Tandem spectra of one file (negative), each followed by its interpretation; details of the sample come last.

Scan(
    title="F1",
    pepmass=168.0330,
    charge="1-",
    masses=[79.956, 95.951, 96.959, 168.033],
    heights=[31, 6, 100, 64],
    assignment=["", "", "HO4S-", "C4H10NO4S- precursor"]
)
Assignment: C4H10NO4S-; most likely C4H11NO4S as [M-H]-. No structure assigned. Likely class: Organic sulfuric acids and derivatives. RT = 92 s Collision energy 57.
Ranked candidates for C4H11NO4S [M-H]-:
- 0.18 [2-(dimethylamino)ethoxy]sulfonic acid, CN(C)CCOS(=O)(=O)O
- 0.07 2-(ethylamino)ethyl hydrogen sulfate, CCNCCOS(=O)(=O)O
- 0.03 (2-amino-2-methylpropyl) hydrogen sulfate, CC(C)(N)COS(=O)(=O)O
- 0.72 none of these

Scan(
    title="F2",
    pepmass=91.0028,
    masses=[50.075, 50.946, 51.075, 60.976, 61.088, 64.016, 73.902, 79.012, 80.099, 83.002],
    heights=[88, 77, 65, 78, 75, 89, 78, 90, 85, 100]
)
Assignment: Not annotated. RT = 103 s Collision energy 57.

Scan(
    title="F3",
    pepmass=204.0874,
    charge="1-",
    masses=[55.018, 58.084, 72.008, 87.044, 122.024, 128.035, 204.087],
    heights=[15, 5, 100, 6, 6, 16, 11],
    assignment=["C3H3O-", "", "C2H2NO2-", "C4H7O2-", "C6H4NO2-", "C5H6NO3-", "C8H14NO5- precursor"]
)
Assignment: The ion is C8H14NO5-. Likely class: Carboxylic acids and derivatives. RT = 101 s Collision energy 57.

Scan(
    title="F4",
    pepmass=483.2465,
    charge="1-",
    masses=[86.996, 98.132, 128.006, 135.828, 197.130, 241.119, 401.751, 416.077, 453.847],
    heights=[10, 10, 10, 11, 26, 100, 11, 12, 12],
    assignment=["", "", "", "", "C10H17N2O2-", "C11H17N2O4-", "", "", ""]
)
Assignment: The ion is C22H35N4O8-. Likely class: Carboxylic acids and derivatives. This ion alone may not settle the call. RT = 95 s Collision energy 57.

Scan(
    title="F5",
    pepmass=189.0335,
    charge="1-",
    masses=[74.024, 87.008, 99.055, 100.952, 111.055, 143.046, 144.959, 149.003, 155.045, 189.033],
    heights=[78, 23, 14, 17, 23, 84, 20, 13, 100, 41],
    assignment=["C2H4NO2-", "C3H3O3-", "C4H7N2O-", "", "C5H7N2O-", "C5H7N2O3-", "", "", "C6H7N2O3-", "C6H9N2O3S- precursor"]
)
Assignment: C6H9N2O3S-; most likely C6H10N2O3S as [M-H]-. No structure assigned. Likely class: Carboxylic acids and derivatives. RT = 93 s Collision energy 57.
Ranked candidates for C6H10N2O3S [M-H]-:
- 0.23 2-[[(4R)-1,3-thiazolidine-4-carbonyl]amino]acetic acid, O=C(O)CNC(=O)C1CSCN1 (in silico)
- 0.77 none of these

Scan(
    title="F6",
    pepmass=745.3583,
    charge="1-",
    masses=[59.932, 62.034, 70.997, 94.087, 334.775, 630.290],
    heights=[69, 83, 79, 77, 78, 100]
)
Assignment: Unassigned. RT = 111 s Collision energy 57.

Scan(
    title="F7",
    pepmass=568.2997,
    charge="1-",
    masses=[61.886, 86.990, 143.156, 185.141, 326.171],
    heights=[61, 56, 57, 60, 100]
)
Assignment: Not annotated. RT = 96 s Collision energy 57.

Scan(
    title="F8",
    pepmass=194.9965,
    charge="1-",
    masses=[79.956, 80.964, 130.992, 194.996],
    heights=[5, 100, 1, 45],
    assignment=["", "HO3S-", "", "C5H7O6S- precursor"]
)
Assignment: C5H7O6S-; most likely C5H8O6S as [M-H]-. No structure assigned. RT = 96 s Collision energy 57.
Ranked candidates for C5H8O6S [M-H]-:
- 0.07 O=C(O)C(=O)CCCS(=O)(=O)O (in silico)
- 0.05 2-oxo-4-sulfopentanoic acid, CC(CC(=O)C(=O)O)S(=O)(=O)O
- 0.03 COC(=O)C(=O)CCS(=O)(=O)O (in silico)
- 0.85 none of these

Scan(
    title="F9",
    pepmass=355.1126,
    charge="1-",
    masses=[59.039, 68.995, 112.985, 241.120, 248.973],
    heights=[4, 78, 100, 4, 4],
    assignment=["", "CF3-", "C2F3O2-", "", ""]
)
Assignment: C13H18F3N2O6-; most likely C11H18N2O4 as [M+CF3COO]-. No structure assigned. Likely class: Carboxylic acids and derivatives. This ion alone may not settle the call. RT = 100 s Collision energy 57.

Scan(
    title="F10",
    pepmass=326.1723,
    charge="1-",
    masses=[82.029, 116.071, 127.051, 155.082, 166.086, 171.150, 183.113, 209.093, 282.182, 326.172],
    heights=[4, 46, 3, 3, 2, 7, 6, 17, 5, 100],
    assignment=["C4H4NO-", "C5H10NO2-", "C5H7N2O2-", "C7H11N2O2-", "C9H12NO2-", "C9H19N2O-", "C9H15N2O2-", "C10H13N2O3-", "C14H24N3O3-", "C15H24N3O5- precursor"]
)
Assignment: The ion is C15H24N3O5-. RT = 98 s Collision energy 57.

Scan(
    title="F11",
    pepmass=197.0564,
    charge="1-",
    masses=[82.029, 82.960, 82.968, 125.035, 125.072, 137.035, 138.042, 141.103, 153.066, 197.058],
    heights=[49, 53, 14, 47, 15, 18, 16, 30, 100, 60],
    assignment=["C4H4NO-", "", "", "C5H5N2O2-", "C6H9N2O-", "C6H5N2O2-", "", "", "C7H9N2O2-", ""]
)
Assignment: The ion is C8H9N2O4-. RT = 93 s Collision energy 57.

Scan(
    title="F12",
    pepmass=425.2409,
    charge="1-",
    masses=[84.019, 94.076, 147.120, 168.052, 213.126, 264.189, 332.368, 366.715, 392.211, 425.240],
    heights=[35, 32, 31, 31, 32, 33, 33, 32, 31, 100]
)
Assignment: Unknown. RT = 109 s Collision energy 57.

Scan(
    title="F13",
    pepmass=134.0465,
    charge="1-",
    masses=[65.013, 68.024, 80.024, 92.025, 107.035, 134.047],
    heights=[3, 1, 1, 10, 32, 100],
    assignment=["C3HN2-", "", "C3H2N3-", "C4H2N3-", "C4H3N4-", "C5H4N5- precursor"]
)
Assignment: Level 2: Adenine | C5H5N5 | [M-H]- | Nc1nc[nH]c2ncnc1-2. Belongs to Imidazopyrimidines. RT = 97 s Collision energy 57.

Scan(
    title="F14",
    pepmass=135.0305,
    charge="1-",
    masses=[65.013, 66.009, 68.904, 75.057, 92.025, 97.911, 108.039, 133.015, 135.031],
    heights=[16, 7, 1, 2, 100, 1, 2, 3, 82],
    assignment=["C3HN2-", "", "", "", "C4H2N3-", "", "", "", "C5H3N4O- precursor"]
)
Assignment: C5H3N4O-; most likely C5H4N4O as [M-H]-. No structure assigned. Likely class: Imidazopyrimidines. RT = 104 s Collision energy 57.
Ranked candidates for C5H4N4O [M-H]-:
- 0.26 Hypoxanthine, Oc1ncnc2nc[nH]c12
- 0.16 Allopurinol, Oc1ncnc2n[nH]cc12
- 0.05 2-Hydroxypurine, O=c1ncc2[nH]cnc2[nH]1
- 0.53 none of these

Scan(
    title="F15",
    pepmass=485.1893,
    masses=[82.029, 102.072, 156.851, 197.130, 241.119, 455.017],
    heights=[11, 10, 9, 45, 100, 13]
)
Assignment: Not annotated. RT = 98 s Collision energy 57.

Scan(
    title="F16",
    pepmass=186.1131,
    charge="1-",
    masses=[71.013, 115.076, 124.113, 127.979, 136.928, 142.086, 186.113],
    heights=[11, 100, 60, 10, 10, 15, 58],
    assignment=["C3H3O2-", "C6H11O2-", "C8H14N-", "", "", "C7H12NO2-", "C9H16NO3- precursor"]
)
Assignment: C9H16NO3-; most likely C9H17NO3 as [M-H]-. No structure assigned. Likely class: Carboxylic acids and derivatives. RT = 108 s Collision energy 57.
Ranked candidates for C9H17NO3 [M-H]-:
- 0.50 4-methyl-2-(2-oxopropylamino)pentanoic acid, CC(=O)CNC(CC(C)C)C(=O)O
- 0.05 3-methyl-2-(2-oxopropylamino)pentanoic acid, CCC(C)C(NCC(C)=O)C(=O)O
- 0.45 none of these

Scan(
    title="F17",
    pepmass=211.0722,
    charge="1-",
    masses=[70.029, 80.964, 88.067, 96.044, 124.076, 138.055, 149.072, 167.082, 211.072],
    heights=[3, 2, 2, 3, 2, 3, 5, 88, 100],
    assignment=["", "", "", "", "", "", "C8H9N2O-", "C8H11N2O2-", "C9H11N2O4- precursor"]
)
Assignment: The ion is C9H11N2O4-. RT = 103 s Collision energy 57.

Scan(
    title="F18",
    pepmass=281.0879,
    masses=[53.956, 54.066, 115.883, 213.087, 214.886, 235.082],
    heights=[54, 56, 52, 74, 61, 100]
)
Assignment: Unassigned. RT = 106 s Collision energy 57.

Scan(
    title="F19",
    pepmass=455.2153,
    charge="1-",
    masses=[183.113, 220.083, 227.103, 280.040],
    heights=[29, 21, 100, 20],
    assignment=["C9H15N2O2-", "", "C10H15N2O4-", ""]
)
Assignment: The ion is C20H31N4O8-. Likely class: Carboxylic acids and derivatives. This ion alone may not settle the call. RT = 113 s Collision energy 57.

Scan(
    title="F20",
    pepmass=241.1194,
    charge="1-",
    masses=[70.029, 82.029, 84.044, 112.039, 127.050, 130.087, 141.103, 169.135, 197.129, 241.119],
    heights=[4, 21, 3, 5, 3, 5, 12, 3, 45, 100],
    assignment=["C3H4NO-", "C4H4NO-", "C4H6NO-", "C5H6NO2-", "C5H7N2O2-", "C6H12NO2-", "C7H13N2O-", "C9H17N2O-", "C10H17N2O2-", "C11H17N2O4- precursor"]
)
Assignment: C11H17N2O4-; most likely C11H18N2O4 as [M-H]-. No structure assigned. Likely class: Carboxylic acids and derivatives. RT = 100 s Collision energy 57.
Ranked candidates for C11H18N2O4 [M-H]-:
- 0.41 Pyroglutamylleucine, CC(C)CC(NC(=O)C1CCC(=O)N1)C(=O)O
- 0.28 PyroglutamylIsoleucine, CCC(C)C(NC(=O)C1CCC(=O)N1)C(=O)O
- 0.05 2-[(5-oxopyrrolidine-2-carbonyl)amino]hexanoic acid, CCCCC(NC(=O)C1CCC(=O)N1)C(=O)O
- 0.26 none of these

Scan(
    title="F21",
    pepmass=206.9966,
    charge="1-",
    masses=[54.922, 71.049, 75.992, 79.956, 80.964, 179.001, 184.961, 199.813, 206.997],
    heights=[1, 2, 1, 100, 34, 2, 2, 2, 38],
    assignment=["", "", "", "", "HO3S-", "", "", "", "C6H7O6S- precursor"]
)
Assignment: C6H7O6S-; most likely C6H8O6S as [M-H]-. No structure assigned. RT = 105 s Collision energy 57.
Ranked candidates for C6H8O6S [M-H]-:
- 0.34 furaneol sulfate, CC1=C(OS(=O)(=O)O)C(=O)C(C)O1
- 0.05 4.5-Dimethyl-3-hydroxy-2,5-dihydrofuran-2-one sulfate, CC1=C(OS(=O)(=O)O)C(=O)OC1C
- 0.61 none of these

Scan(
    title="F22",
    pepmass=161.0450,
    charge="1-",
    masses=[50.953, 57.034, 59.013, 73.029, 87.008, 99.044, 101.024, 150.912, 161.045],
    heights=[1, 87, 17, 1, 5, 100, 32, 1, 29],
    assignment=["", "C3H5O-", "C2H3O2-", "", "C3H3O3-", "C5H7O2-", "C4H5O3-", "", "C6H9O5- precursor"]
)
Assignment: The ion is C6H9O5-. Likely class: Fatty Acyls. RT = 111 s Collision energy 57.

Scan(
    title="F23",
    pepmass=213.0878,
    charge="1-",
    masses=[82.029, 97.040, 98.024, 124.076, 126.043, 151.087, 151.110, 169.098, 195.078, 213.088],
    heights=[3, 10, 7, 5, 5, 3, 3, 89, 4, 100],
    assignment=["", "C4H5N2O-", "C4H4NO2-", "C7H10NO-", "", "", "", "C8H13N2O2-", "", "C9H13N2O4- precursor"]
)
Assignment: The ion is C9H13N2O4-. RT = 102 s Collision energy 57.

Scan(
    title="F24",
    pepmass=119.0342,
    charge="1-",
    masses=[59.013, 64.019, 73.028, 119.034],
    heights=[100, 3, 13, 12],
    assignment=["C2H3O2-", "", "C3H5O2-", "C4H7O4- precursor"]
)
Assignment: The ion is C4H7O4-. RT = 97 s Collision energy 57.

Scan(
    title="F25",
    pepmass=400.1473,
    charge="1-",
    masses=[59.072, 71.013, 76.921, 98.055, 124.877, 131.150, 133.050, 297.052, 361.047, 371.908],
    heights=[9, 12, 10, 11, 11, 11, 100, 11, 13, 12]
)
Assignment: Unknown. RT = 104 s Collision energy 57.

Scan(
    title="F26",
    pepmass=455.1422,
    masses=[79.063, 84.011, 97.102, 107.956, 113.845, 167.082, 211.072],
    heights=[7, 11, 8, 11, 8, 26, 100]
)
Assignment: Unassigned. RT = 103 s Collision energy 57.

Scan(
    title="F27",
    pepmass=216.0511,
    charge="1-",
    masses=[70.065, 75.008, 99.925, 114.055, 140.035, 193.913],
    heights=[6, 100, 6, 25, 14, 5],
    assignment=["C4H8N-", "C2H3O3-", "", "C5H8NO2-", "C6H6NO3-", ""]
)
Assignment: C8H10NO6-; most likely C8H11NO6 as [M-H]-. No structure assigned. Likely class: Carboxylic acids and derivatives. RT = 97 s Collision energy 57.
Ranked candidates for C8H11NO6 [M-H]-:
- 0.15 O=C(O)COC(=O)N1CCCC1C(=O)O (in silico)
- 0.85 none of these

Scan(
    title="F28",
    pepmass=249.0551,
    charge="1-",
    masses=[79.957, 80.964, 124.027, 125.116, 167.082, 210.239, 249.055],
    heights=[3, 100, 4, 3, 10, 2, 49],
    assignment=["", "HO3S-", "", "", "C8H11N2O2-", "", "C8H13N2O5S- precursor"]
)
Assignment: C8H13N2O5S-; most likely C8H14N2O5S as [M-H]-. No structure assigned. Likely class: Carboxylic acids and derivatives. RT = 106 s Collision energy 57.
Ranked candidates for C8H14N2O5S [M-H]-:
- 0.16 CC(C)C1NC(=O)C(CS(=O)(=O)O)NC1=O (in silico)
- 0.84 none of these

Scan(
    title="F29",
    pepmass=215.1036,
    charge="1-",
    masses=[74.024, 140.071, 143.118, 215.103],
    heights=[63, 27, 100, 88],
    assignment=["C2H4NO2-", "C7H10NO2-", "C7H15N2O-", "C9H15N2O4- precursor"]
)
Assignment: The ion is C9H15N2O4-. Likely class: Carboxylic acids and derivatives. RT = 94 s Collision energy 57.

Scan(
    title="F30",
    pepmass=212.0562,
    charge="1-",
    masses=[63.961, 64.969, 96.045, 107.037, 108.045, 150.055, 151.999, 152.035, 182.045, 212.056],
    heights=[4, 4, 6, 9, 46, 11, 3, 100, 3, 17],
    assignment=["", "", "C5H6NO-", "", "C6H6NO-", "C8H8NO2-", "", "C7H6NO3-", "", "C9H10NO5- precursor"]
)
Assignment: The ion is C9H10NO5-. RT = 93 s Collision energy 57.

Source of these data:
Instrument: Thermo Q Exactive HF hybrid Orbitrap
Run type: medium control
Material: bacterial growth medium
Dose: 20 µM
Medium: Brain Heart Infusion
Treatment: Aripiprazole
Project: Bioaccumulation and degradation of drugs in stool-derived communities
